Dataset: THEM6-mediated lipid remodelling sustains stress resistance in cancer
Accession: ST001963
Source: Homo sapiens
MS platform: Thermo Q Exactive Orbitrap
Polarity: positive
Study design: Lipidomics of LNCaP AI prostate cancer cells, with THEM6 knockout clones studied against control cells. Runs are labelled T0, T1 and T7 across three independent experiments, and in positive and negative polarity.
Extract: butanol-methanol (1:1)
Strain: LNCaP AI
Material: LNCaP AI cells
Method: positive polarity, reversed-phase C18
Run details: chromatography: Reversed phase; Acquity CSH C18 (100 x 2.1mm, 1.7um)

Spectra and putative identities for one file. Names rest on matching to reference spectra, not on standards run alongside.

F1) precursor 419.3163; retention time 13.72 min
Tall (>30%): 149.0233 [C8H5O3+], 71.0857 [C5H11+], 85.1013 [C6H13+], 57.0703 [C4H9+]. Short (<10%): 207.0993, 283.1511, 177.0880, 127.1477 [C9H19+], 243.7325, 185.9864, 282.3239, 76.0419.
Result: Level 4: C26H42O4 | [M+H]+.

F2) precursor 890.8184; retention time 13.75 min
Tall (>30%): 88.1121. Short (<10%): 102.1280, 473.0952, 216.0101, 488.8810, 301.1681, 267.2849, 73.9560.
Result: Ion formula C56H108NO6+; adduct and structure open.

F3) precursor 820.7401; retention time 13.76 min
Tall (>30%): 521.4565 [C33H61O4+], 549.4880 [C35H65O4+], 575.5031 [C37H67O4+]. Medium (10-30%): 547.4721 [C35H63O4+], 95.0856 [C7H11+], 577.5181 [C37H69O4+]. Short (<10%): 603.5344 [C39H71O4+], 109.1014 [C8H13+], 265.2529 [C18H33O+], 81.0700 [C6H9+], 237.2212 [C16H29O+], 111.1171 [C8H15+], 563.5019, 339.2903, 57.0703, 121.1008, 535.4660, 135.1171, 549.4204, 550.4919, 97.1011, 209.1909.
Result: triacylglycerol; TG 48:2; C51H94O6; [M+NH4]+. Sum composition; the individual chains are not resolved.

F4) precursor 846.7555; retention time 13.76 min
Tall (>30%): 575.5019 [C37H67O4+], 547.4720 [C35H63O4+]. Medium (10-30%): 180.1016 [C10H14NO2+], 603.5300. Short (<10%): 580.7780, 95.0853 [C7H11+].
Result: [M+NH4]+ of TG 50:3, C53H96O6 (rule-based lipid annotation). Sum composition; the individual chains are not resolved.

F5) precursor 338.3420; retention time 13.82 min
Tall (>30%): 338.3421 [precursor], 321.3146 [C22H41O+ (NH3 lost)]. Medium (10-30%): 303.3055 [C22H39+ (H2O + NH3 lost)], 97.1013 [C7H13+], 83.0855 [C6H11+], 95.0856 [C7H11+], 71.0858 [C5H11+], 111.1171 [C8H15+], 135.1171 [C10H15+], 57.0703 [C4H9+], 149.1329 [C11H17+], 81.0701 [C6H9+], 109.1013 [C8H13+], 69.0702 [C5H9+]. Short (<10%): 128.1070 [C7H14NO+], 121.1014 [C9H13+], 114.0914 [C6H12NO+], 123.1167 [C9H15+], 142.1230 [C8H16NO+], 85.1012 [C6H13+], 226.2178 [C14H28NO+], 163.1487 [C12H19+].
Result: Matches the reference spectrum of FA 22:1 amide: C22H43NO, ion [M+H]+. The chain is known only by its carbons and double bonds. (fatty acid amide)

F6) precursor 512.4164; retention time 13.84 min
Tall (>30%): 133.0860 [C6H13O3+], 327.2019 [C14H31O8+], 89.0598 [C4H9O2+], 177.1122 [C8H17O4+]. Short (<10%): 283.2627, 256.2639 [C16H34NO+], 201.1478 [C11H21O3+], 256.0238, 275.7991.
Result: C26H58NO8+; most likely C26H54O8 as [M+NH4]+. No structure assigned. Likely class: Organooxygen compounds.
Structure candidates for C26H54O8 [M+NH4]+, most likely first: Dodecylheptaglycol, CCCCCCCCCCCCOCCOCCOCCOCCOCCOCCOCCO: 0.30 | CCCCCCCCCCC(C)OCCOCCOCCOCCOCCOCCOCCO (in silico): 0.05 | not listed: 0.65

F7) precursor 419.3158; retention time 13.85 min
Tall (>30%): 149.0236 [C8H5O3+], 71.0858 [C5H11+], 85.1014 [C6H13+], 57.0703 [C4H9+]. Medium (10-30%): 207.0997. Short (<10%): 283.1497, 167.0334 [C8H7O4+], 177.0877, 127.1484, 417.7898, 225.2065.
Result: Formula C26H42O4 ([M+H]+), rings plus double bonds: 6. No structure assigned.

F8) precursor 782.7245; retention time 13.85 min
Tall (>30%): 509.4556 [C32H61O4+], 537.4857, 523.4710 [C33H63O4+]. Medium (10-30%): 495.4411 [C31H59O4+], 630.7662, 576.5034, 444.9370.
Result: Level 3: TG 45:0 | C48H92O6 | [M+NH4]+. Only the total of carbons and double bonds is known.

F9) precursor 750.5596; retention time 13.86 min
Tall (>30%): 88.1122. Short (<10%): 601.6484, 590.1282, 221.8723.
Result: Not annotated.

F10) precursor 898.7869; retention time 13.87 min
Tall (>30%): 601.5189 [C39H69O4+], 599.5040 [C39H67O4+]. Medium (10-30%): 95.0856 [C7H11+]. Short (<10%): 282.0842, 81.0701 [C6H9+], 263.2369 [C18H31O+], 542.9871, 618.1257, 339.2867, 264.1167, 97.9417, 93.1295.
Result: [M+NH4]+ of TG 54:5, C57H100O6 (rule-based lipid annotation).

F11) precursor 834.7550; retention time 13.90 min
Tall (>30%): 563.5019 [C36H67O4+], 535.4719 [C34H63O4+], 575.4985. Medium (10-30%): 90.8944, 162.1082, 81.0702 [C6H9+], 58.0599.
Result: C52H100NO6+; most likely C52H96O6 as [M+NH4]+. No structure assigned. Likely class: Glycerolipids.

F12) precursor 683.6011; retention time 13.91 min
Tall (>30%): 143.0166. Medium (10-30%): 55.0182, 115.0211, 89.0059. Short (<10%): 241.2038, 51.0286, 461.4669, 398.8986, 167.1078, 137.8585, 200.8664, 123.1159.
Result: No confident match or formula.

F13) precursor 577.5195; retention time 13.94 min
Tall (>30%): 577.5194 [precursor]. Medium (10-30%): 95.0856 [C7H11+], 109.1013 [C8H13+], 83.0856 [C6H11+], 81.0700 [C6H9+], 57.0703 [C4H9+], 71.0857 [C5H11+], 97.1012 [C7H13+], 265.2525 [C18H33O+], 69.0701 [C5H9+], 85.1013 [C6H13+]. Short (<10%): 239.2370 [C16H31O+], 123.1169 [C9H15+], 67.0545 [C5H7+], 121.1013 [C9H13+], 111.1169 [C8H15+], 135.1169 [C10H15+], 137.1326 [C10H17+], 149.1326 [C11H17+], 247.2419 [C18H31+], 55.0546 [C4H7+], 151.1484 [C11H19+].
Result: Ion formula C37H69O4+; adduct and structure open. Likely class: Glycerolipids.

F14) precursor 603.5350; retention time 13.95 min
Tall (>30%): 603.5350 [precursor]. Medium (10-30%): 95.0856 [C7H11+], 265.2526 [C18H33O+], 81.0700 [C6H9+], 83.0856 [C6H11+], 97.1013 [C7H13+], 109.1013 [C8H13+], 69.0701 [C5H9+], 135.1168 [C10H15+], 121.1012 [C9H13+], 67.0545 [C5H7+]. Short (<10%): 149.1325 [C11H17+], 111.1169 [C8H15+], 247.2421 [C18H31+], 123.1169 [C9H15+], 57.0703 [C4H9+], 55.0546 [C4H7+], 107.0855 [C8H11+], 93.0699 [C7H9+], 163.1481 [C12H19+], 151.1481 [C11H19+], 71.0857 [C5H11+].
Result: Ion formula C39H71O4+; adduct and structure open. Likely class: Glycerolipids.

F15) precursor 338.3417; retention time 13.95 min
Tall (>30%): 338.3418 [precursor], 321.3154 [C22H41O+ (NH3 lost)]. Medium (10-30%): 97.1015 [C7H13+], 303.3046 [C22H39+ (H2O + NH3 lost)], 83.0857 [C6H11+], 135.1167 [C10H15+], 111.1170 [C8H15+], 69.0701 [C5H9+], 163.1483 [C12H19+], 95.0857 [C7H11+], 81.0698 [C6H9+], 149.1326 [C11H17+]. Short (<10%): 100.0758 [C5H10NO+], 121.1013 [C9H13+], 71.0858 [C5H11+], 114.0916 [C6H12NO+], 128.1072 [C7H14NO+], 57.0703 [C4H9+], 125.1326 [C9H17+], 85.1012 [C6H13+], 109.1012 [C8H13+], 142.1233 [C8H16NO+].
Result: C22H43NO, seen as [M+H]+: FA 22:1 amide. Belongs to fatty acid amide.

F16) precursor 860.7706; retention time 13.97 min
Tall (>30%): 561.4862 [C36H65O4+], 563.5028 [C36H67O4+], 589.5120, 575.5061 [C37H67O4+]. Medium (10-30%): 604.9805, 68.0252, 101.8688, 62.0347.
Result: Lipid: TG 51:3 (C54H98O6, [M+NH4]+). Only the total of carbons and double bonds is known.

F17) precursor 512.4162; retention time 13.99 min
Tall (>30%): 133.0861 [C6H13O3+], 327.2015 [C14H31O8+], 89.0597 [C4H9O2+], 177.1123 [C8H17O4+]. Short (<10%): 283.1761 [C12H27O7+], 489.1711, 283.2615, 239.1490 [C10H23O6+], 324.7675, 420.7299, 105.1277, 135.9907, 98.0685, 51.9380.
Result: C26H58NO8+; most likely C26H54O8 as [M+NH4]+. No structure assigned. Likely class: Organooxygen compounds.
Structure candidates for C26H54O8 [M+NH4]+, most likely first: Dodecylheptaglycol, CCCCCCCCCCCCOCCOCCOCCOCCOCCOCCOCCO: 0.30 | CCCCCCCCCCC(C)OCCOCCOCCOCCOCCOCCOCCO (in silico): 0.05 | not listed: 0.65

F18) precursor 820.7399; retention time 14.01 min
Tall (>30%): 549.4873 [C35H65O4+], 547.4703. Medium (10-30%): 575.5059 [C37H67O4+], 523.4720 [C33H63O4+], 313.2740 [C19H37O3+], 684.4385, 95.0854 [C7H11+], 776.7639. Short (<10%): 521.4634, 338.9197, 319.9953, 540.8112, 122.0950, 309.2366, 386.1066, 64.0972.
Result: [M+NH4]+ of TG 48:2, C51H94O6 (rule-based lipid annotation).

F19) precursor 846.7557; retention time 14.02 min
Tall (>30%): 523.4725 [C33H63O4+], 575.5035 [C37H67O4+], 549.4899 [C35H65O4+], 577.5193 [C37H69O4+], 547.4725 [C35H63O4+], 573.4873 [C37H65O4+], 313.2747 [C19H37O3+]. Medium (10-30%): 95.0858 [C7H11+], 311.2567, 109.1015 [C8H13+], 81.0699 [C6H9+], 239.2366 [C16H31O+], 121.1014 [C9H13+], 135.1166 [C10H15+], 271.2420 [C20H31+], 83.0855 [C6H11+], 123.1171 [C9H15+], 211.2072, 97.1015 [C7H13+], 601.5160, 67.0548 [C5H7+], 245.2267 [C18H29+].
Result: triacylglycerol; TG 50:3; C53H96O6; [M+NH4]+. Sum composition; the individual chains are not resolved.

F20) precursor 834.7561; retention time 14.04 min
Tall (>30%): 563.5035 [C36H67O4+], 535.4725 [C34H63O4+], 549.4883 [C35H65O4+], 561.4886 [C36H65O4+], 575.5011. Medium (10-30%): 589.5153, 95.0858 [C7H11+], 81.0703 [C6H9+], 121.1017 [C9H13+], 237.2225 [C16H29O+], 577.5192 [C37H69O4+]. Short (<10%): 97.1014 [C7H13+], 109.1011 [C8H13+], 135.1164 [C10H15+], 123.1166 [C9H15+], 83.0854 [C6H11+], 419.1476, 547.4745 [C35H63O4+], 149.1324 [C11H17+], 59.0493 [C3H7O+], 169.7949, 71.0856 [C5H11+].
Result: Level 3: TG 49:2 | C52H96O6 | [M+NH4]+.
